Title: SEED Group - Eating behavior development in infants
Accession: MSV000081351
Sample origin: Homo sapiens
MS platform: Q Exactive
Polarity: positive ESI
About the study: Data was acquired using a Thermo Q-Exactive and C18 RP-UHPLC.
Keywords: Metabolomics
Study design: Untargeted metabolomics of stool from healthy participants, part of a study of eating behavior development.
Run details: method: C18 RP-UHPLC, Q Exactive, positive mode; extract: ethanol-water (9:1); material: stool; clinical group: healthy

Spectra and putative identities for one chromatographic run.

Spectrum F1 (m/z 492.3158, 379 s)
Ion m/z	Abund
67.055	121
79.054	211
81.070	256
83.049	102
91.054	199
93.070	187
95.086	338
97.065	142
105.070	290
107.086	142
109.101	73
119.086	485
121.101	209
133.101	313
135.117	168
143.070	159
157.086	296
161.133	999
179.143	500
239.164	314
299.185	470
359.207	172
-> Likely formula C24H42O9 ([M+NH4]+, ion C24H46NO9+).
Assigned peaks: 359.207 C18H31O7+ loss of C6H15NO2; 299.185 C16H27O5+ loss of C8H19NO4; 239.164 C14H23O3+; 179.143 C12H19O+; 161.133 C12H17+; 157.086 C8H13O3+; 143.070 C7H11O3+; 135.117 C10H15+; 133.101 C10H13+; 121.101 C9H13+; 119.086 C9H11+; 109.101 C8H13+; 107.086 C8H11+; 105.070 C8H9+; 97.065 C6H9O+; 95.086 C7H11+; 93.070 C7H9+; 91.054 C7H7+; 83.049 C5H7O+; 81.070 C6H9+; 79.054 C6H7+; 67.055 C5H7+

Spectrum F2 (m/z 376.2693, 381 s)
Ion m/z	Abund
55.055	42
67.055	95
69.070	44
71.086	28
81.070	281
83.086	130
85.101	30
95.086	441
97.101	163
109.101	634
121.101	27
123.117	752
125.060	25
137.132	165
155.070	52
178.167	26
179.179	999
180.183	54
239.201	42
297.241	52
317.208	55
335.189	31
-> Likely formula C19H34O6 ([M+NH4]+, ion C19H38NO6+).
Candidates for C19H34O6 [M+NH4]+, with the chance of each: (8,10-diacetyloxy-5,7,9-trimethyldecyl) acetate, CC(=O)OCCCCC(C)CC(C)C(OC(C)=O)C(C)COC(C)=O 8%; 2,2-bis(acetyloxymethyl)undecyl acetate, CCCCCCCCCC(COC(C)=O)(COC(C)=O)COC(C)=O 6%; CCCCCCCCCCC(OC(C)=O)C(COC(C)=O)OC(C)=O (in silico) 3%; not listed 83%
Assigned peaks: 297.241 C18H33O3+ loss of CH5NO3; 239.201 C15H27O2+ loss of C4H11NO4; 179.179 C13H23+ loss of C6H15NO6; 155.070 C8H11O3+; 137.132 C10H17+; 123.117 C9H15+; 109.101 C8H13+; 97.101 C7H13+; 95.086 C7H11+; 83.086 C6H11+; 81.070 C6H9+; 69.070 C5H9+; 67.055 C5H7+; 55.055 C4H7+

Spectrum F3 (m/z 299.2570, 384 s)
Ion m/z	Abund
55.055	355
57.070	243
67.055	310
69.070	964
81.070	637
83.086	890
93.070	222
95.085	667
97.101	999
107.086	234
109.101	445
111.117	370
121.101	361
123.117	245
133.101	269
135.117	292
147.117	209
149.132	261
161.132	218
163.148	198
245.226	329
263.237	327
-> Composition C18H35O3+; not identified further.
Assigned peaks: 263.237 C18H31O+ loss of 2 H2O; 245.226 C18H29+ loss of 3 H2O; 163.148 C12H19+ loss of C6H16O3; 161.132 C12H17+ loss of C6H18O3; 149.132 C11H17+ loss of C7H18O3; 147.117 C11H15+ loss of C7H20O3; 135.117 C10H15+ loss of C8H20O3; 133.101 C10H13+ loss of C8H22O3; 123.117 C9H15+ loss of C9H20O3; 121.101 C9H13+ loss of C9H22O3; 111.117 C8H15+ loss of C10H20O3; 109.101 C8H13+ loss of C10H22O3; 107.086 C8H11+ loss of C10H24O3; 97.101 C7H13+; 95.085 C7H11+; 93.070 C7H9+; 83.086 C6H11+; 81.070 C6H9+; 69.070 C5H9+; 67.055 C5H7+; 57.070 C4H9+; 55.055 C4H7+

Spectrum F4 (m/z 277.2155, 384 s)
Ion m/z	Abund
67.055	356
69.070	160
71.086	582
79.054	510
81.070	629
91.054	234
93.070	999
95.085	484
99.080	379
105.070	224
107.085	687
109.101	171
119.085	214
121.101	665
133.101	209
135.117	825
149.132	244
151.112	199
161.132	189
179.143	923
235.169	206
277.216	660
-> Composition C18H29O2+; not identified further.
Assigned peaks: 277.216 C18H29O2+ precursor; 235.169 C15H23O2+ loss of C3H6; 179.143 C12H19O+ loss of C6H10O; 161.132 C12H17+ loss of C6H12O2; 151.112 C10H15O+ loss of C8H14O; 149.132 C11H17+ loss of C7H12O2; 135.117 C10H15+ loss of C8H14O2; 133.101 C10H13+ loss of C8H16O2; 121.101 C9H13+ loss of C9H16O2; 119.085 C9H11+ loss of C9H18O2; 109.101 C8H13+ loss of C10H16O2; 107.085 C8H11+ loss of C10H18O2; 105.070 C8H9+ loss of C10H20O2; 99.080 C6H11O+ loss of C12H18O; 95.085 C7H11+ loss of C11H18O2; 93.070 C7H9+ loss of C11H20O2; 91.054 C7H7+ loss of C11H22O2; 81.070 C6H9+ loss of C12H20O2; 79.054 C6H7+ loss of C12H22O2; 71.086 C5H11+; 69.070 C5H9+; 67.055 C5H7+

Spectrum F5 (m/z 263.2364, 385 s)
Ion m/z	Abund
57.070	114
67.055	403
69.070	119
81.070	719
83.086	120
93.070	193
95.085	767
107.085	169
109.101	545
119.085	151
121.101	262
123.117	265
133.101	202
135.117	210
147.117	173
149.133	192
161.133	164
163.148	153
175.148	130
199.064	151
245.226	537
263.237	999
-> Composition C18H31O+; not identified further. Class: Fatty Acyls. May be an in-source fragment of F3.
Assigned peaks: 263.237 C18H31O+ precursor; 245.226 C18H29+ loss of H2O; 175.148 C13H19+ loss of C5H12O; 163.148 C12H19+ loss of C6H12O; 161.133 C12H17+ loss of C6H14O; 149.133 C11H17+ loss of C7H14O; 147.117 C11H15+ loss of C7H16O; 135.117 C10H15+ loss of C8H16O; 133.101 C10H13+ loss of C8H18O; 123.117 C9H15+ loss of C9H16O; 121.101 C9H13+ loss of C9H18O; 119.085 C9H11+ loss of C9H20O; 109.101 C8H13+ loss of C10H18O; 107.085 C8H11+ loss of C10H20O; 95.085 C7H11+ loss of C11H20O; 93.070 C7H9+ loss of C11H22O; 83.086 C6H11+ loss of C12H20O; 81.070 C6H9+ loss of C12H22O; 69.070 C5H9+ loss of C13H22O; 67.055 C5H7+ loss of C13H24O; 57.070 C4H9+

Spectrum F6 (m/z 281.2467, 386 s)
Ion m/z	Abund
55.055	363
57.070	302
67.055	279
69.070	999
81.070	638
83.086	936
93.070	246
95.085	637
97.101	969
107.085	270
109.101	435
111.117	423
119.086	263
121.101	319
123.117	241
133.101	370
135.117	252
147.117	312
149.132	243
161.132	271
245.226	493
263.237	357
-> Composition C18H33O2+; not identified further. Class: Fatty Acyls.
Assigned peaks: 263.237 C18H31O+ loss of H2O; 245.226 C18H29+ loss of 2 H2O; 149.132 C11H17+ loss of C7H16O2; 147.117 C11H15+ loss of C7H18O2; 135.117 C10H15+ loss of C8H18O2; 133.101 C10H13+ loss of C8H20O2; 123.117 C9H15+ loss of C9H18O2; 121.101 C9H13+ loss of C9H20O2; 119.086 C9H11+ loss of C9H22O2; 111.117 C8H15+ loss of C10H18O2; 109.101 C8H13+ loss of C10H20O2; 107.085 C8H11+ loss of C10H22O2; 97.101 C7H13+ loss of C11H20O2; 95.085 C7H11+ loss of C11H22O2; 93.070 C7H9+ loss of C11H24O2; 83.086 C6H11+ loss of C12H22O2; 81.070 C6H9+; 69.070 C5H9+; 67.055 C5H7+; 57.070 C4H9+; 55.055 C4H7+

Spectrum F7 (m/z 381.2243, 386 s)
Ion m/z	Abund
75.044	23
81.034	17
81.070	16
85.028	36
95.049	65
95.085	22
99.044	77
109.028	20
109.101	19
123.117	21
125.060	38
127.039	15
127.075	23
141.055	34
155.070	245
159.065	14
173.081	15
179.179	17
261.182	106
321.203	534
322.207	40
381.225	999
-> Likely formula C19H34O6 ([M+Na]+, ion C19H34NaO6+).
Assigned peaks: 381.225 C19H34NaO6+ precursor; 321.203 C17H30NaO4+ loss of C2H4O2; 261.182 C15H26NaO2+ loss of C4H8O4; 155.070 C8H11O3+; 141.055 C7H9O3+; 127.075 C7H11O2+; 125.060 C7H9O2+; 99.044 C5H7O2+; 95.085 C7H11+; 95.049 C6H7O+; 85.028 C4H5O2+; 75.044 C3H7O2+

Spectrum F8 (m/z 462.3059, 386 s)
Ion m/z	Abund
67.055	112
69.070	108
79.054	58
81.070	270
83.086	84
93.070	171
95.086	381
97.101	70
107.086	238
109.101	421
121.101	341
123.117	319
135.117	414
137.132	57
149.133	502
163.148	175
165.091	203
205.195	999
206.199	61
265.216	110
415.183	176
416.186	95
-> Likely formula C23H40O8 ([M+NH4]+, ion C23H44NO8+). Class: Carboxylic acids and derivatives.
Assigned peaks: 265.216 C17H29O2+ loss of C6H15NO6; 205.195 C15H25+; 165.091 C10H13O2+; 163.148 C12H19+; 149.133 C11H17+; 137.132 C10H17+; 135.117 C10H15+; 123.117 C9H15+; 121.101 C9H13+; 109.101 C8H13+; 107.086 C8H11+; 97.101 C7H13+; 95.086 C7H11+; 93.070 C7H9+; 83.086 C6H11+; 81.070 C6H9+; 79.054 C6H7+; 69.070 C5H9+; 67.055 C5H7+

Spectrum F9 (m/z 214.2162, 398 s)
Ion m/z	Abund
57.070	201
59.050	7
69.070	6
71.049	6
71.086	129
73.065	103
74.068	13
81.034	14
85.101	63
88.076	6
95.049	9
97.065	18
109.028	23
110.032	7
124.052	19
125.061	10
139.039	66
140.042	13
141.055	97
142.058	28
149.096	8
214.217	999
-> Composition C13H28NO+; not identified further.
Assigned peaks: 214.217 C13H28NO+ precursor; 97.065 C6H9O+ loss of C7H19N; 85.101 C6H13+ loss of C7H15NO; 73.065 C4H9O+ loss of C9H19N; 71.086 C5H11+ loss of C8H17NO; 57.070 C4H9+ loss of C9H19NO

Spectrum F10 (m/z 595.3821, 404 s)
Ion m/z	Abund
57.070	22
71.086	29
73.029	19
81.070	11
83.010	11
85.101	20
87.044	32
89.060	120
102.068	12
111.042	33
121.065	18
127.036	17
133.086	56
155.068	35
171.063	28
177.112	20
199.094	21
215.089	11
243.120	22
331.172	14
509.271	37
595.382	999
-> Likely formula C31H56O9 ([M+Na]+, ion C31H56NaO9+). Class: Benzene and substituted derivatives.
Candidates for C31H56O9 [M+Na]+, with the chance of each: CCCCCCC(C)(C)c1ccc(OCCOCCOCCOCCOCCOCCOCCOCCO)cc1 20%; CCCCCCCCCc1ccc(OCCOCCOCCOCCOCCOCCOCCOCCO)cc1 7%; not listed 73%
Assigned peaks: 595.382 C31H56NaO9+ precursor; 509.271 C25H42NaO9+ loss of C6H14; 331.172 C14H28NaO7+; 243.120 C10H20NaO5+; 215.089 C8H16NaO5+; 199.094 C8H16NaO4+; 171.063 C6H12NaO4+; 155.068 C6H12NaO3+; 127.036 C4H8NaO3+; 121.065 C8H9O+; 111.042 C4H8NaO2+; 87.044 C4H7O2+; 85.101 C6H13+; 83.010 C2H4NaO2+; 81.070 C6H9+; 73.029 C3H5O2+; 71.086 C5H11+; 57.070 C4H9+

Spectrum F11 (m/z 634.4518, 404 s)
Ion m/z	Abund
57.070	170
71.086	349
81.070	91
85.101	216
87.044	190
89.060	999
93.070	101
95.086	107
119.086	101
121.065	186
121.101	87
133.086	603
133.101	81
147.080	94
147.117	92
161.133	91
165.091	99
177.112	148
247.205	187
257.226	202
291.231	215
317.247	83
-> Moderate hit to Nonoxynol-9, c1cc(OCCOCCOCCOCCOCCOCCOCCOCCOCCO)ccc1CCCCCCCCC; C33H60O10 as [M+NH4]+. The formula is firmer than the structure. (Benzenoids > Phenol ethers).
Assigned peaks: 291.231 C19H31O2+; 247.205 C17H27O+; 177.112 C8H17O4+; 165.091 C10H13O2+; 147.080 C10H11O+; 133.086 C6H13O3+; 121.065 C8H9O+; 119.086 C9H11+; 93.070 C7H9+; 89.060 C4H9O2+; 87.044 C4H7O2+; 85.101 C6H13+; 71.086 C5H11+; 57.070 C4H9+

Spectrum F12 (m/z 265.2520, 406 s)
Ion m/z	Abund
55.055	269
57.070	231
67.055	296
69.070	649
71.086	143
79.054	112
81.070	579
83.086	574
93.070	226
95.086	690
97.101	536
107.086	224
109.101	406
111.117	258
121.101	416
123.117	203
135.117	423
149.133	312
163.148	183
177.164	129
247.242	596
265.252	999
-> Composition C18H33O+; not identified further. Class: Fatty Acyls.
Assigned peaks: 265.252 C18H33O+ precursor; 247.242 C18H31+ loss of H2O; 177.164 C13H21+ loss of C5H12O; 163.148 C12H19+ loss of C6H14O; 149.133 C11H17+ loss of C7H16O; 135.117 C10H15+ loss of C8H18O; 123.117 C9H15+ loss of C9H18O; 121.101 C9H13+ loss of C9H20O; 111.117 C8H15+ loss of C10H18O; 109.101 C8H13+ loss of C10H20O; 107.086 C8H11+ loss of C10H22O; 97.101 C7H13+ loss of C11H20O; 95.086 C7H11+ loss of C11H22O; 93.070 C7H9+ loss of C11H24O; 83.086 C6H11+ loss of C12H22O; 81.070 C6H9+ loss of C12H24O; 79.054 C6H7+ loss of C12H26O; 71.086 C5H11+ loss of C13H22O; 69.070 C5H9+ loss of C13H24O; 67.055 C5H7+ loss of C13H26O; 57.070 C4H9+; 55.055 C4H7+

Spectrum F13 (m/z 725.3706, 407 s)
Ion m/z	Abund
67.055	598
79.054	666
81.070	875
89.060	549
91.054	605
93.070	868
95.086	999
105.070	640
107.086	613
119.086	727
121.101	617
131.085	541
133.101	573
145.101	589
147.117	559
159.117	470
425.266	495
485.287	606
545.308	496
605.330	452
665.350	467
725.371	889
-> C37H57O14+ fits the precursor and fragments; [M+H]+ of C37H56O14. Structure not assigned.
Assigned peaks: 725.371 C37H57O14+ precursor; 665.350 C35H53O12+ loss of C2H4O2; 605.330 C33H49O10+ loss of C4H8O4; 159.117 C12H15+; 147.117 C11H15+; 145.101 C11H13+; 133.101 C10H13+; 131.085 C10H11+; 121.101 C9H13+; 119.086 C9H11+; 107.086 C8H11+; 105.070 C8H9+; 95.086 C7H11+; 93.070 C7H9+; 91.054 C7H7+; 89.060 C4H9O2+; 81.070 C6H9+; 79.054 C6H7+; 67.055 C5H7+

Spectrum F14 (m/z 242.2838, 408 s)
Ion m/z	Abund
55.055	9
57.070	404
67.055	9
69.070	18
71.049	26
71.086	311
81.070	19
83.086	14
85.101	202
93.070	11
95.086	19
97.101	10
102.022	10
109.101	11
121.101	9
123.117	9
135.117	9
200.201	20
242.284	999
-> Composition C16H36N+; not identified further. Class: Organonitrogen compounds.
Assigned peaks: 242.284 C16H36N+ precursor; 85.101 C6H13+ loss of C10H23N; 71.086 C5H11+ loss of C11H25N; 69.070 C5H9+ loss of C11H27N; 57.070 C4H9+ loss of C12H27N

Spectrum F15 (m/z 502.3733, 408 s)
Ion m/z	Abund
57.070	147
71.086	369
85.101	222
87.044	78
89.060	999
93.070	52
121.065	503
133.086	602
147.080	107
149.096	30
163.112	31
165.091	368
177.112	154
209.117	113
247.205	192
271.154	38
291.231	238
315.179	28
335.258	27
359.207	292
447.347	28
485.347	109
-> Composition C27H52NO7+; not identified further. Class: Benzene and substituted derivatives.
Assigned peaks: 485.347 C27H49O7+ loss of NH3; 359.207 C18H31O7+ loss of C9H21N; 247.205 C17H27O+; 209.117 C12H17O3+; 165.091 C10H13O2+; 147.080 C10H11O+; 121.065 C8H9O+; 93.070 C7H9+; 87.044 C4H7O2+; 85.101 C6H13+; 71.086 C5H11+; 57.070 C4H9+

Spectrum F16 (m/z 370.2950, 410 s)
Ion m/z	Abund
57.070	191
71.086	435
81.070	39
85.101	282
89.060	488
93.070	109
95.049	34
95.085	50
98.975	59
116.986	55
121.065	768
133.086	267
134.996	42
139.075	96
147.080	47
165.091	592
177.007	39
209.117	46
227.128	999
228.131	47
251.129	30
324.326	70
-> Likely formula C21H36O4 ([M+NH4]+, ion C21H40NO4+). Class: Phenol ethers.
Candidates for C21H36O4 [M+NH4]+, with the chance of each: CCCCCCC(C)(C)c1ccc(OCCOCCOCCO)cc1 29%; not listed 71%
Assigned peaks: 227.128 C12H19O4+ loss of C9H21N; 165.091 C10H13O2+; 147.080 C10H11O+; 139.075 C8H11O2+; 121.065 C8H9O+; 95.085 C7H11+; 93.070 C7H9+; 85.101 C6H13+; 71.086 C5H11+; 57.070 C4H9+

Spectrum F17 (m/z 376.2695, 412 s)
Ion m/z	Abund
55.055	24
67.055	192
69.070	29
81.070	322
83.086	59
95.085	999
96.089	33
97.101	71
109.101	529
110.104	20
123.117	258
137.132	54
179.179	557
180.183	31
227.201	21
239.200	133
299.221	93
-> Likely formula C19H34O6 ([M+NH4]+, ion C19H38NO6+).
Candidates for C19H34O6 [M+NH4]+, with the chance of each: (8,10-diacetyloxy-5,7,9-trimethyldecyl) acetate, CC(=O)OCCCCC(C)CC(C)C(OC(C)=O)C(C)COC(C)=O 8%; 2,2-bis(acetyloxymethyl)undecyl acetate, CCCCCCCCCC(COC(C)=O)(COC(C)=O)COC(C)=O 6%; CCCCCCCCCCC(OC(C)=O)C(COC(C)=O)OC(C)=O (in silico) 3%; not listed 83%
Assigned peaks: 299.221 C17H31O4+ loss of C2H7NO2; 239.200 C15H27O2+ loss of C4H11NO4; 179.179 C13H23+ loss of C6H15NO6; 137.132 C10H17+; 123.117 C9H15+; 109.101 C8H13+; 97.101 C7H13+; 95.085 C7H11+; 83.086 C6H11+; 81.070 C6H9+; 67.055 C5H7+

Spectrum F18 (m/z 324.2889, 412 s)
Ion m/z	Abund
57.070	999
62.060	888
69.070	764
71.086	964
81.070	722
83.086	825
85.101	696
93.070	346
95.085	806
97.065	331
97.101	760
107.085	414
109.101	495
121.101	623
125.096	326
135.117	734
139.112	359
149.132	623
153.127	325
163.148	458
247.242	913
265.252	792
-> Lipid: NAE 18:2 (C20H37NO2, [M+H]+).
Assigned peaks: 265.252 C18H33O+ loss of C2H5NO; 247.242 C18H31+ loss of C2H7NO2; 163.148 C12H19+ loss of C8H19NO2; 153.127 C10H17O+ loss of C10H21NO; 149.132 C11H17+ loss of C9H21NO2; 139.112 C9H15O+ loss of C11H23NO; 135.117 C10H15+ loss of C10H23NO2; 125.096 C8H13O+ loss of C12H25NO; 121.101 C9H13+; 109.101 C8H13+; 107.085 C8H11+; 97.101 C7H13+; 97.065 C6H9O+; 95.085 C7H11+; 93.070 C7H9+; 85.101 C6H13+; 83.086 C6H11+; 81.070 C6H9+; 71.086 C5H11+; 69.070 C5H9+; 62.060 C2H8NO+; 57.070 C4H9+

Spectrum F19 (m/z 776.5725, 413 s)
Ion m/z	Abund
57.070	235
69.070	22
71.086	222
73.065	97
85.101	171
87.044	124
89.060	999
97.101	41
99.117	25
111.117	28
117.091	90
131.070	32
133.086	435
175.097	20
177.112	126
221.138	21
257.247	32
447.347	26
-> Likely formula C38H78O14 ([M+NH4]+, ion C38H82NO14+). Class: Organooxygen compounds.
Candidates for C38H78O14 [M+NH4]+, with the chance of each: CCCCCCCCCCCCOCCOCCOCCOCCOCCOCCOCCOCCOCCOCCOCCOCCOCCO 47%; not listed 53%
Assigned peaks: 177.112 C8H17O4+; 133.086 C6H13O3+; 117.091 C6H13O2+; 97.101 C7H13+; 89.060 C4H9O2+; 87.044 C4H7O2+; 85.101 C6H13+; 73.065 C4H9O+; 71.086 C5H11+; 57.070 C4H9+

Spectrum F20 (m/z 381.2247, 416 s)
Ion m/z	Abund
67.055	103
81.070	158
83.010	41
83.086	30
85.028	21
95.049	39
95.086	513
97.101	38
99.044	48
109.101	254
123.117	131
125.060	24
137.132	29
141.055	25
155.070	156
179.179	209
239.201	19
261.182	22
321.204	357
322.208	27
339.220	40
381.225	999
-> Likely formula C19H34O6 ([M+Na]+, ion C19H34NaO6+).
Candidates for C19H34O6 [M+Na]+, with the chance of each: CCCCCCCCCCC(OC(C)=O)C(COC(C)=O)OC(C)=O (in silico) 10%; (8,10-diacetyloxy-5,7,9-trimethyldecyl) acetate, CC(=O)OCCCCC(C)CC(C)C(OC(C)=O)C(C)COC(C)=O 7%; 2,2-bis(acetyloxymethyl)undecyl acetate, CCCCCCCCCC(COC(C)=O)(COC(C)=O)COC(C)=O 3%; not listed 80%
Assigned peaks: 381.225 C19H34NaO6+ precursor; 321.204 C17H30NaO4+ loss of C2H4O2; 261.182 C15H26NaO2+ loss of C4H8O4; 179.179 C13H23+; 155.070 C8H11O3+; 141.055 C7H9O3+; 137.132 C10H17+; 125.060 C7H9O2+; 123.117 C9H15+; 109.101 C8H13+; 99.044 C5H7O2+; 97.101 C7H13+; 95.086 C7H11+; 95.049 C6H7O+; 85.028 C4H5O2+; 83.086 C6H11+; 83.010 C2H4NaO2+; 81.070 C6H9+; 67.055 C5H7+

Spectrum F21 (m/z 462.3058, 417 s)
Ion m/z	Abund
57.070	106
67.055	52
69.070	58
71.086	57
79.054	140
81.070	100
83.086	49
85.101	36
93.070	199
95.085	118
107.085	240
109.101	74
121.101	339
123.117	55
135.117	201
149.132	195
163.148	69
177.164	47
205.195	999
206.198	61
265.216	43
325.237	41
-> Likely formula C23H40O8 ([M+NH4]+, ion C23H44NO8+).
Assigned peaks: 325.237 C19H33O4+ loss of C4H11NO4; 265.216 C17H29O2+ loss of C6H15NO6; 205.195 C15H25+; 177.164 C13H21+; 163.148 C12H19+; 149.132 C11H17+; 135.117 C10H15+; 123.117 C9H15+; 121.101 C9H13+; 109.101 C8H13+; 107.085 C8H11+; 95.085 C7H11+; 93.070 C7H9+; 83.086 C6H11+; 81.070 C6H9+; 79.054 C6H7+; 71.086 C5H11+; 69.070 C5H9+; 67.055 C5H7+; 57.070 C4H9+

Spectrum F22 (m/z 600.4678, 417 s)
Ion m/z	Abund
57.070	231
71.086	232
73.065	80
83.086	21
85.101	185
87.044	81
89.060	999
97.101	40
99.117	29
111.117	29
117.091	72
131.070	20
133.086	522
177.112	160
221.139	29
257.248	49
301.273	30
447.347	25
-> Polidocanol, C30H62O10, [M+NH4]+, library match (level 2). SMILES CCCCCCCCCCCCOCCOCCOCCOCCOCCOCCOCCOCCOCCO The spectrum does not place double bonds or branches. Belongs to Organic oxygen compounds / Organooxygen compounds.
Assigned peaks: 301.273 C18H37O3+; 257.248 C16H33O2+; 221.139 C10H21O5+; 177.112 C8H17O4+; 133.086 C6H13O3+; 131.070 C6H11O3+; 117.091 C6H13O2+; 111.117 C8H15+; 99.117 C7H15+; 97.101 C7H13+; 89.060 C4H9O2+; 87.044 C4H7O2+; 85.101 C6H13+; 83.086 C6H11+; 73.065 C4H9O+; 71.086 C5H11+; 57.070 C4H9+

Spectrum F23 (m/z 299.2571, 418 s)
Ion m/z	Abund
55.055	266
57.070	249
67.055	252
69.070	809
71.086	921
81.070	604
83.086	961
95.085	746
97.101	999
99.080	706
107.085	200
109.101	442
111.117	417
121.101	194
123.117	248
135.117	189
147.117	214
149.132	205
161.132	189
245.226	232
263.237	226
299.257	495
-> Composition C18H35O3+; not identified further.
Assigned peaks: 299.257 C18H35O3+ precursor; 263.237 C18H31O+ loss of 2 H2O; 245.226 C18H29+ loss of 3 H2O; 161.132 C12H17+ loss of C6H18O3; 149.132 C11H17+ loss of C7H18O3; 147.117 C11H15+ loss of C7H20O3; 135.117 C10H15+ loss of C8H20O3; 123.117 C9H15+ loss of C9H20O3; 121.101 C9H13+ loss of C9H22O3; 111.117 C8H15+ loss of C10H20O3; 109.101 C8H13+ loss of C10H22O3; 107.085 C8H11+ loss of C10H24O3; 99.080 C6H11O+; 97.101 C7H13+; 95.085 C7H11+; 83.086 C6H11+; 81.070 C6H9+; 71.086 C5H11+; 69.070 C5H9+; 67.055 C5H7+; 57.070 C4H9+; 55.055 C4H7+

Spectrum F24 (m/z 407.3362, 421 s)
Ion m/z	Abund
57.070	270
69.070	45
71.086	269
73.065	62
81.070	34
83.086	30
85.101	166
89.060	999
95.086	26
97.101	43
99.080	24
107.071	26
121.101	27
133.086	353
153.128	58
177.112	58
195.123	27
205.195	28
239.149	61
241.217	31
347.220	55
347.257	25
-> Tentative: Laureth-5 (C22H46O6, [M+H]+), CCCCCCCCCCCCOCCOCCOCCOCCOCCO, or a close isomer. Branching and double-bond position are not determined by this spectrum. (Organooxygen compounds).
Assigned peaks: 239.149 C10H23O6+ loss of C12H24; 195.123 C8H19O5+; 97.101 C7H13+; 85.101 C6H13+; 83.086 C6H11+; 73.065 C4H9O+; 71.086 C5H11+; 69.070 C5H9+; 57.070 C4H9+

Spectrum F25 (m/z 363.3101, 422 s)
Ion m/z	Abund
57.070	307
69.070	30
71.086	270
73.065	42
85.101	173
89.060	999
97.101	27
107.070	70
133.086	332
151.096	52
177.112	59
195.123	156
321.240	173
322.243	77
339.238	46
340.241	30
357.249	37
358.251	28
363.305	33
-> C20H42O5, [M+H]+: 3,6,9,12-Tetraoxatetracosan-1-ol or an isomer (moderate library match). CCCCCCCCCCCCOCCOCCOCCOCCO Chain isomers are possible.
Assigned peaks: 195.123 C8H19O5+ loss of C12H24; 151.096 C6H15O4+; 107.070 C4H11O3+; 97.101 C7H13+; 85.101 C6H13+; 73.065 C4H9O+; 71.086 C5H11+; 69.070 C5H9+; 57.070 C4H9+
